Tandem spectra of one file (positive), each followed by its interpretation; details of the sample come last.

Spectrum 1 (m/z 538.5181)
[252.2660, 56] <C17H34N+>
[253.2751, 30]
[254.2878, 28]
[264.2156, 28]
[264.2689, 1000] <C18H34N+>
[265.2694, 224]
[282.2821, 140]
[283.2891, 41]
[489.8042, 22]
[502.4946, 79] <C34H64NO+ (loss of 2 H2O)>
[504.5103, 24]
[520.5074, 527] <C34H66NO2+ (loss of H2O)>
[521.5097, 125]
[522.5095, 32]
[536.3360, 24]
Annotation: Lipid Cer 18:1;O2/16:0 (C34H67NO3, [M+H]+), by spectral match. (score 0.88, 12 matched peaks). Retention 825 s.

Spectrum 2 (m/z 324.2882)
[79.0587, 136]
[97.0993, 124]
[121.0998, 186] <C9H13+>
[125.0969, 192]
[125.1311, 271] <C9H17+>
[139.1062, 124]
[143.1070, 127] <C8H15O2+>
[167.1392, 133]
[181.1600, 155]
[185.1516, 336] <C11H21O2+>
[195.1786, 181]
[213.1741, 144]
[247.2193, 130]
[265.2516, 1000] <C18H33O+ (loss of C2H5NO)>
[266.2537, 141]
[283.2601, 593] <C18H35O2+ (loss of C2H3N)>
[284.2637, 353]
[284.2894, 362]
Annotation: The ion is C20H38NO2+. Retention 626 s.

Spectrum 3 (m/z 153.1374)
[111.0912, 72] <C6H11N2+ (loss of C3H6)>
[125.1072, 64] <C7H13N2+ (loss of C2H4)>
[153.1380, 1000] <C9H17N2+ precursor>
Annotation: The ion is C9H17N2+. Retention 812 s.

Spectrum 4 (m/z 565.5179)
[83.0853, 103] <C6H11+>
[95.0849, 97] <C7H11+>
[135.1167, 134] <C10H15+>
[139.1140, 144]
[153.1283, 102]
[171.1390, 108]
[185.1562, 90]
[247.2390, 256] <C18H31+>
[265.2505, 1000] <C18H33O+>
[266.2515, 153]
[283.2612, 586] <C18H35O2+>
[284.2627, 95]
[529.4929, 205] <C36H65O2+ (loss of 2 H2O)>
[547.5031, 125] <C36H67O3+ (loss of H2O)>
[562.4128, 198]
[563.3060, 92]
[563.3701, 241]
[563.4279, 385]
Annotation: The ion is C36H69O4+. Class: Fatty Acyls. Retention 627 s.

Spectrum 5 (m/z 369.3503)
[95.0839, 50] <C7H11+>
[107.0832, 45]
[109.1007, 118] <C8H13+>
[119.0840, 44] <C9H11+>
[121.0996, 50] <C9H13+>
[123.1159, 46] <C9H15+>
[133.1020, 44]
[135.1154, 111] <C10H15+>
[147.1159, 292] <C11H15+>
[149.1342, 68]
[159.1192, 42]
[161.1329, 68]
[176.1504, 37]
[187.1509, 56]
[203.1827, 41]
[215.1759, 62]
[367.3279, 45]
[369.3508, 1000] <C27H45+ precursor>
Annotation: The ion is C27H45+. Retention 791 s.
Candidates, with the chance of each: Cholesterol, CC(C)CCCC(C)C1CCC2C3CC=C4CC(O)CCC4(C)C3CCC12C as [M+H-H2O]+, p=0.10 | Cholesta-3,5-diene, CC(C)CCCC(C)C1CCC2C3CC=C4C=CCCC4(C)C3CCC12C as [M+H]+, p=0.06 | CC(C)CCCC(C)C1CCC2C3CC(O)C4=CCCCC4(C)C3CCC12C as [M+H-H2O]+, p=0.03 | Allocholesterol, CC(C)CCCC(C)C1CCC2C3CCC4=CC(O)CCC4(C)C3CCC12C as [M+H-H2O]+, p=0.03 | not listed, p=0.78

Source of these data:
Species: Mus musculus
Mass spectrometer: maXis
Preparation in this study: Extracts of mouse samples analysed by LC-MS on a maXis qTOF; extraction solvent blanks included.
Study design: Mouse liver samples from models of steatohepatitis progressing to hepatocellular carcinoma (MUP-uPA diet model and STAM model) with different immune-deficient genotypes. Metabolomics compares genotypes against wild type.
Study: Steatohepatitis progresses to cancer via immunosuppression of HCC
